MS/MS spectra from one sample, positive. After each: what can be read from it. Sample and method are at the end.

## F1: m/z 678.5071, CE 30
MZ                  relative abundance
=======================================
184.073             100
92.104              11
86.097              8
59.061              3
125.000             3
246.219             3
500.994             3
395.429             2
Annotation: [M+H]+ of PC 28:0, C36H72NO8P (rule-based lipid annotation). Only the total of carbons and double bonds is known. Retention 2.7 min.
Fragment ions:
- m/z 184.073 C5H15NO4P+
- m/z 86.097 C5H12N+

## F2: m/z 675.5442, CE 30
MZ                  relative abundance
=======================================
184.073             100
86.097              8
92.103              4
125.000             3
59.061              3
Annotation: [M+H]+ of SM 32:1;O2, C37H75N2O6P (rule-based lipid annotation). Retention 2.6 min.
Fragment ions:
- m/z 184.073 C5H15NO4P+
- m/z 86.097 C5H12N+

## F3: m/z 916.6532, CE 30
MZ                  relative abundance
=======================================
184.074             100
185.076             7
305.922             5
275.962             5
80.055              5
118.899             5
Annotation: No annotation. Retention 2.8 min.

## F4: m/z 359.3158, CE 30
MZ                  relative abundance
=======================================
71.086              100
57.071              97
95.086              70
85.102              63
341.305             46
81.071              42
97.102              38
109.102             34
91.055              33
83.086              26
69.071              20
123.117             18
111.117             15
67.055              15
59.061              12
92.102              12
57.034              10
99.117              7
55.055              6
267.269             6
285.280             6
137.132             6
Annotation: C21H42O4, seen as [M+H]+: MG 18:0. The spectrum gives chain length, not branching or attachment site. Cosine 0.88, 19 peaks. Retention 2.4 min.
Fragment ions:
- m/z 341.305 C21H41O3+ (H2O lost)
- m/z 285.280 C18H37O2+ (C3H6O2 lost)
- m/z 137.132 C10H17+
- m/z 123.117 C9H15+
- m/z 111.117 C8H15+
- m/z 109.102 C8H13+
- m/z 99.117 C7H15+
- m/z 97.102 C7H13+
- m/z 95.086 C7H11+
- m/z 85.102 C6H13+
- m/z 83.086 C6H11+
- m/z 81.071 C6H9+
- m/z 71.086 C5H11+
- m/z 69.071 C5H9+
- m/z 67.055 C5H7+
- m/z 57.071 C4H9+
- m/z 57.034 C3H5O+
- m/z 55.055 C4H7+

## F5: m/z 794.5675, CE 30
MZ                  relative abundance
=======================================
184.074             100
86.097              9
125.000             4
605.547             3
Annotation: The ion is C45H81NO8P+. Confidence 1.00. Retention 2.7 min.
Fragment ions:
- m/z 184.074 C5H15NO4P+
- m/z 125.000 C2H6O4P+
- m/z 86.097 C5H12N+

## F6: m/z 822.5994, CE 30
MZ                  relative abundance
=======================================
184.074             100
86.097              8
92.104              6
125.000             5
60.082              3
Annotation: The ion is C47H85NO8P+. Likely class: Glycerophospholipids. Confidence 0.99. Retention 2.8 min.
Fragment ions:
- m/z 184.074 C5H15NO4P+
- m/z 125.000 C2H6O4P+
- m/z 86.097 C5H12N+

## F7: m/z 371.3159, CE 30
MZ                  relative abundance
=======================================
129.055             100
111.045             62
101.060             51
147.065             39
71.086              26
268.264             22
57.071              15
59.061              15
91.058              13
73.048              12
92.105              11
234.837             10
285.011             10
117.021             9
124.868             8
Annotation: Formula C22H42O4, ion [M+H]+. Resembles Di(2-ethylhexyl) adipate (O=C(CCCCC(=O)OCC(CC)CCCC)OCC(CC)CCCC) but not peak for peak; possibly an isomer. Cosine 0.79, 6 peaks. Retention 2.6 min.
Fragment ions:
- m/z 147.065 C6H11O4+
- m/z 129.055 C6H9O3+
- m/z 111.045 C6H7O2+
- m/z 101.060 C5H9O2+
- m/z 71.086 C5H11+
- m/z 57.071 C4H9+

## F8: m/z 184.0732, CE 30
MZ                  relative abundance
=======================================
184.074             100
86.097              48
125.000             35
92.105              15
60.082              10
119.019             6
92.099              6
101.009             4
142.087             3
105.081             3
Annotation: The ion is C5H15NO4P+. Possibly formed in the source. Confidence 1.00. Retention 2.9 min.
Fragment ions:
- m/z 184.074 precursor
- m/z 125.000 C2H6O4P+ (C3H9N lost)
- m/z 86.097 C5H12N+ (H3PO4 lost)
- m/z 60.082 C3H10N+

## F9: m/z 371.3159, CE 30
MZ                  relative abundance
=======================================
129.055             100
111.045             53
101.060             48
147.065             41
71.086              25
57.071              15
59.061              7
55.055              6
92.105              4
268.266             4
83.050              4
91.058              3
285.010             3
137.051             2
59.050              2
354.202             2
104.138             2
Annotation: Neutral formula C22H42O4 ([M+H]+); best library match Di(2-ethylhexyl) adipate, SMILES CCCCC(CC)COC(=O)CCCCC(=O)OCC(CC)CCCC. Compound class: Lipids and lipid-like molecules > Fatty Acyls. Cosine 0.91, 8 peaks. Retention 2.5 min.
Fragment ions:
- m/z 147.065 C6H11O4+
- m/z 129.055 C6H9O3+
- m/z 111.045 C6H7O2+
- m/z 101.060 C5H9O2+
- m/z 83.050 C5H7O+
- m/z 71.086 C5H11+
- m/z 57.071 C4H9+
- m/z 55.055 C4H7+

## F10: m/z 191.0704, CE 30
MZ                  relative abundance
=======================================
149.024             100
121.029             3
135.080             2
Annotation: The ion is C11H11O3+. Confidence 0.99. Retention 2.6 min.
Fragment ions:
- m/z 149.024 C8H5O3+ (C3H6 lost)
Candidates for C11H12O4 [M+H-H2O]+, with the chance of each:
- 40% 2-propoxycarbonylbenzoic acid, CCCOC(=O)c1ccccc1C(=O)O
- 60% none of these

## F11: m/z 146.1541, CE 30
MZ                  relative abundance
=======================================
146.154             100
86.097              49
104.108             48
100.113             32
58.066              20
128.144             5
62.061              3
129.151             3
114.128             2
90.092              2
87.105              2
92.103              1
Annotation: Likely formula C8H19NO ([M+H]+, ion C8H20NO+). Confidence 0.90. Retention 2.5 min.
Fragment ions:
- m/z 146.154 precursor
- m/z 128.144 C8H18N+ (H2O lost)
- m/z 114.128 C7H16N+ (CH4O lost)
- m/z 104.108 C5H14NO+ (C3H6 lost)
- m/z 100.113 C6H14N+ (C2H6O lost)
- m/z 86.097 C5H12N+ (C3H8O lost)
- m/z 62.061 C2H8NO+ (C6H12 lost)
- m/z 58.066 C3H8N+ (C5H12O lost)
Candidates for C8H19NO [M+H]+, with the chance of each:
- 31% N-ethyl-N-propylpropan-1-amine oxide, CCC[N+]([O-])(CC)CCC
- 6% CCCC[N+](C)([O-])CCC (in silico)
- 63% none of these

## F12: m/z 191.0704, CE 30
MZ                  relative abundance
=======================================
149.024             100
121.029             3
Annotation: The ion is C11H11O3+. Confidence 0.99. Retention 2.5 min.
Fragment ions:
- m/z 149.024 C8H5O3+ (C3H6 lost)
Candidates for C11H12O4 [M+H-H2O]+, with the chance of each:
- 40% 2-propoxycarbonylbenzoic acid, CCCOC(=O)c1ccccc1C(=O)O
- 60% none of these

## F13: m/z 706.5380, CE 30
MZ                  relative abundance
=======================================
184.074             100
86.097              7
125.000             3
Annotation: phosphatidylcholine; PC 30:0; C38H76NO8P; [M+H]+. Retention 2.8 min.
Fragment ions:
- m/z 184.074 C5H15NO4P+
- m/z 86.097 C5H12N+

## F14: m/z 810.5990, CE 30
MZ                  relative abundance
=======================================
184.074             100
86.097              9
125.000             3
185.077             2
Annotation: PC 38:4, C46H84NO8P, [M+H]+; phosphatidylcholine by its class-specific fragments. Retention 2.8 min.
Fragment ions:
- m/z 184.074 C5H15NO4P+
- m/z 86.097 C5H12N+

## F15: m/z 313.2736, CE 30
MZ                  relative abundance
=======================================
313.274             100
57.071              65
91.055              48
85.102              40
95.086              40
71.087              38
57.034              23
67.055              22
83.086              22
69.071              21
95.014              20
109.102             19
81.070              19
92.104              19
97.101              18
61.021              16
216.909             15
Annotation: The ion is C19H37O3+. Likely class: Glycerolipids. Confidence 1.00. Retention 2.6 min.
Fragment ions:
- m/z 313.274 precursor
- m/z 109.102 C8H13+
- m/z 97.101 C7H13+
- m/z 95.086 C7H11+
- m/z 91.055 C7H7+
- m/z 85.102 C6H13+
- m/z 83.086 C6H11+
- m/z 81.070 C6H9+
- m/z 71.087 C5H11+
- m/z 69.071 C5H9+
- m/z 67.055 C5H7+
- m/z 57.071 C4H9+
- m/z 57.034 C3H5O+

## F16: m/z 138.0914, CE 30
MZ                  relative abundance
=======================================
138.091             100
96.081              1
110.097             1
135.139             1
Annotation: The ion is C8H12NO+. Confidence 0.97. Retention 2.6 min.
Fragment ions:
- m/z 138.091 precursor
- m/z 110.097 C7H12N+ (CO lost)
- m/z 96.081 C6H10N+ (C2H2O lost)

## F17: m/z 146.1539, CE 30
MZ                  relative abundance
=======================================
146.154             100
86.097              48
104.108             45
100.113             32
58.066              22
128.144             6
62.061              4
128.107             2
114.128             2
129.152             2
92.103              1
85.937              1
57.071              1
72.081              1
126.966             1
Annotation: Likely formula C8H19NO ([M+H]+, ion C8H20NO+). Likely class: Organonitrogen compounds. Confidence 0.90. Retention 2.8 min.
Fragment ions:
- m/z 146.154 precursor
- m/z 128.144 C8H18N+ (H2O lost)
- m/z 114.128 C7H16N+ (CH4O lost)
- m/z 104.108 C5H14NO+ (C3H6 lost)
- m/z 100.113 C6H14N+ (C2H6O lost)
- m/z 86.097 C5H12N+ (C3H8O lost)
- m/z 62.061 C2H8NO+ (C6H12 lost)
- m/z 58.066 C3H8N+ (C5H12O lost)
Candidates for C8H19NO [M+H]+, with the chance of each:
- 31% N-ethyl-N-propylpropan-1-amine oxide, CCC[N+]([O-])(CC)CCC
- 6% CCCC[N+](C)([O-])CCC (in silico)
- 63% none of these

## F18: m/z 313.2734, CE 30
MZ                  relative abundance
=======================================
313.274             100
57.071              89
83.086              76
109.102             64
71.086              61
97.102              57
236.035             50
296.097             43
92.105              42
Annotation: The ion is C19H37O3+. Possibly formed in the source. Confidence 0.99. Retention 3.0 min.
Fragment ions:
- m/z 313.274 precursor
- m/z 109.102 C8H13+
- m/z 97.102 C7H13+
- m/z 83.086 C6H11+
- m/z 71.086 C5H11+
- m/z 57.071 C4H9+

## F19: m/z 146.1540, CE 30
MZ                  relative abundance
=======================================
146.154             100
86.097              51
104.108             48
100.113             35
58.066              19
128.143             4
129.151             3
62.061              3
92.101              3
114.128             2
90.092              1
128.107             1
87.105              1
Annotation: Likely formula C8H19NO ([M+H]+, ion C8H20NO+). Likely class: Organonitrogen compounds. Confidence 0.90. Retention 2.6 min.
Fragment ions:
- m/z 146.154 precursor
- m/z 128.143 C8H18N+ (H2O lost)
- m/z 104.108 C5H14NO+ (C3H6 lost)
- m/z 100.113 C6H14N+ (C2H6O lost)
- m/z 86.097 C5H12N+ (C3H8O lost)
- m/z 62.061 C2H8NO+ (C6H12 lost)
- m/z 58.066 C3H8N+ (C5H12O lost)
Candidates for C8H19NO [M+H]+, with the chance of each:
- 31% N-ethyl-N-propylpropan-1-amine oxide, CCC[N+]([O-])(CC)CCC
- 6% CCCC[N+](C)([O-])CCC (in silico)
- 63% none of these

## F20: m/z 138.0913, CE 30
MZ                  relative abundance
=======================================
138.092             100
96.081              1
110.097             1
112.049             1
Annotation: The ion is C8H12NO+. Confidence 0.98. Retention 2.8 min.
Fragment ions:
- m/z 138.092 precursor
- m/z 110.097 C7H12N+ (CO lost)
- m/z 96.081 C6H10N+ (C2H2O lost)
Candidates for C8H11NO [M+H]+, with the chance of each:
- 5% 4,5-dimethyl-1,3-dihydroazepin-2-one, CC1=C(C)CC(=O)NC=C1
- 3% 7-ethenyl-4-azaspiro[2.4]heptan-5-one, C=CC1CC(=O)NC12CC2
- 3% 6-prop-2-enyl-3,4-dihydro-1H-pyridin-2-one, C=CCC1=CCCC(=O)N1
- 89% none of these

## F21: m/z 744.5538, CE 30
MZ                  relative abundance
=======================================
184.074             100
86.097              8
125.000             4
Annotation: Likely formula C41H78NO8P ([M+H]+, ion C41H79NO8P+). Likely class: Glycerophospholipids. Confidence 1.00. Retention 2.7 min.
Fragment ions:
- m/z 184.074 C5H15NO4P+
- m/z 86.097 C5H12N+

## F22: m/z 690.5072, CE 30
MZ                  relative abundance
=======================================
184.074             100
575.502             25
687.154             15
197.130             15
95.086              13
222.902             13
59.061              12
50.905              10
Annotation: [M+H]+ of PC 29:1, C37H72NO8P (rule-based lipid annotation). Retention 2.5 min.
Fragment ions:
- m/z 184.074 C5H15NO4P+
- m/z 95.086 C7H11+

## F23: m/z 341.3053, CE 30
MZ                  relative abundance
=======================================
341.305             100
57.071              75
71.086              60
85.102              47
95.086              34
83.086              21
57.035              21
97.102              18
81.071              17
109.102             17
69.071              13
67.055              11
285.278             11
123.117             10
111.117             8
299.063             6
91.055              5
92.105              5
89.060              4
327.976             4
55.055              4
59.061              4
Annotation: The ion is C21H41O3+. Likely class: Glycerolipids. Confidence 1.00. Retention 2.5 min.
Fragment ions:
- m/z 341.305 precursor
- m/z 123.117 C9H15+
- m/z 111.117 C8H15+
- m/z 109.102 C8H13+
- m/z 97.102 C7H13+
- m/z 95.086 C7H11+
- m/z 91.055 C7H7+
- m/z 85.102 C6H13+
- m/z 83.086 C6H11+
- m/z 81.071 C6H9+
- m/z 71.086 C5H11+
- m/z 69.071 C5H9+
- m/z 67.055 C5H7+
- m/z 57.071 C4H9+
- m/z 57.035 C3H5O+
- m/z 55.055 C4H7+

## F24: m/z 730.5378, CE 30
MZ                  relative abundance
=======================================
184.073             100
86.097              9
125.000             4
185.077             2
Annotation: Level 3: PC 32:2 | C40H76NO8P | [M+H]+. Retention 2.7 min.
Fragment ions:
- m/z 184.073 C5H15NO4P+
- m/z 86.097 C5H12N+

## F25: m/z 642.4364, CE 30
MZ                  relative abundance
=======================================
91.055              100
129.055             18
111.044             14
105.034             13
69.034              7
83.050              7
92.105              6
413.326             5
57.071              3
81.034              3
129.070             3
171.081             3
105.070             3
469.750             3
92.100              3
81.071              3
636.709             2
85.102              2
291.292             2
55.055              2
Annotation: Likely formula C38H56O7 ([M+NH4]+, ion C38H60NO7+). Confidence 0.91. Retention 2.7 min.
Fragment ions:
- m/z 129.055 C6H9O3+
- m/z 111.044 C6H7O2+
- m/z 105.034 C7H5O+
- m/z 91.055 C7H7+
- m/z 83.050 C5H7O+
- m/z 69.034 C4H5O+

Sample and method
Sample origin: Homo sapiens
Instrument: Thermo Q Exactive Orbitrap
Material: melanoma cells
Method: positive ion mode, C18 reversed phase
Extract: methanol
Strain: A375
Sample metadata: chromatography: Reversed phase; Phenomenex Kinetex C18 (30 x 2.1mm,1.7 um)
Title: Ranolazine induced metabolic rewiring improves melanoma responses to targeted therapy and immunotherapy - lipidomics
